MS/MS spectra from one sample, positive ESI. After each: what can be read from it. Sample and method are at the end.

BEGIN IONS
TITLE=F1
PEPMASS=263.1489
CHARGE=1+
83.0904 6
91.0625 5
93.0727 5
97.0993 10
107.0884 7
125.0947 23 C8H13O+
135.0790 5 C9H11O+
154.0967 6
171.1026 14 C9H15O3+ loss of C3H8O3
189.1138 49 C9H17O4+ loss of C3H6O2
190.1145 8
227.1286 83 C12H19O4+ loss of 2 H2O
228.1334 12
229.1377 6
245.0689 6
245.1388 100 C12H21O5+ loss of H2O
246.1407 17
247.1432 8
END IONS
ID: Likely formula C12H22O6 ([M+H]+, ion C12H23O6+). Estimated probability 0.97. Observed at 3.0 min.

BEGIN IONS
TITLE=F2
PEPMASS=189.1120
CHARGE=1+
83.0869 4 C6H11+
97.1012 19 C7H13+ loss of C2H4O4
97.1295 4
98.1070 7
107.0844 3 C8H11+ loss of CH6O4
113.0608 3
125.0539 3
125.0963 31 C8H13O+ loss of CH2O2 + H2O
126.1023 7
135.0825 5
143.1070 4 C8H15O2+ loss of CH2O2
153.0904 7 C9H13O2+ loss of 2 H2O
156.0784 4
162.0080 3
171.0687 4
171.1025 19 C9H15O3+ loss of H2O
172.1036 4
189.1128 100 C9H17O4+ precursor
END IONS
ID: [M+H]+ of C9H16O4. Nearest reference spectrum Azelaic acid, O=C(O)CCCCCCCC(=O)O; the fit is partial, so an isomer is as likely. In shorthand, FA 9:1;O2. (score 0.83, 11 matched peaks). Observed at 3.1 min.

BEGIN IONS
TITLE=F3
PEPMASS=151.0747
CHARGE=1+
91.0607 29
95.0506 31 C6H7O+ loss of C3H4O
97.9911 19
105.0716 17 C8H9+ loss of CH2O2
106.0394 19
107.0848 86 C8H11+ loss of CO2
115.9590 18
151.0756 100 C9H11O2+ precursor
END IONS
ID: Likely formula C9H10O2 ([M+H]+, ion C9H11O2+). Estimated probability 0.93. Observed at 4.0 min.
Possible structures for C9H10O2 [M+H]+ (probability): 6-methyl-1,4-dihydro-2,3-benzodioxine, Cc1ccc2c(c1)COOC2: 0.20 | bicyclo[4.2.0]octa-3,7-diene-7-carboxylic acid, O=C(O)C1=CC2CC=CCC12: 0.12 | 3,5-dimethylbenzoic acid, Cc1cc(C)cc(C(=O)O)c1: 0.09 | none of these: 0.59

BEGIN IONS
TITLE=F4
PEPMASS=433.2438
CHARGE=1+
76.0556 5
125.0963 15 C8H13O+
189.1097 19
190.1152 4
227.0804 6
227.1282 43 C12H19O4+
228.1328 9
245.1378 100 C12H21O5+
245.1874 4
246.1391 15
397.2220 14 C21H33O7+ loss of 2 H2O
397.3337 4
398.2285 6
415.1853 9
415.2312 48 C21H35O8+ loss of H2O
416.2363 15
431.2624 8
433.2502 5
END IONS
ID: Best ion formula, uncertain: C21H37O9+. Observed at 4.3 min.

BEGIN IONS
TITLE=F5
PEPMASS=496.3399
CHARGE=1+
95.0525 22
104.1082 17 C5H14NO+
105.1103 18
124.1269 24
184.0725 87 C5H15NO4P+
190.0453 18 C3H13NO6P+
281.1446 22
313.2681 22
314.2712 24 C18H36NO3+
337.1877 18
368.8764 17
417.2916 20
432.0984 20
435.2461 27
478.3244 19 C24H49NO6P+ loss of H2O
490.8577 25
494.2477 17
496.3351 100 C24H51NO7P+ precursor
END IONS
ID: Lipid: LPC 16:0 (C24H50NO7P, [M+H]+). Branching and the place of the chain on the backbone are not determined. Observed at 5.9 min.

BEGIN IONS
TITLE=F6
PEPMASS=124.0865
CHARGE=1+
83.0598 7 C4H7N2+ loss of C2H3N
107.0591 5 C6H7N2+ loss of NH3
124.0868 100 C6H10N3+ precursor
END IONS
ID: Ion formula C6H10N3+; adduct and structure open. Estimated probability 1.00. Observed at 8.9 min.

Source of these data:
Mass spectrometer: maXis
Method: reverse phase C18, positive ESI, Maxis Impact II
Run type: blank
Data set: Lululemon clothes study
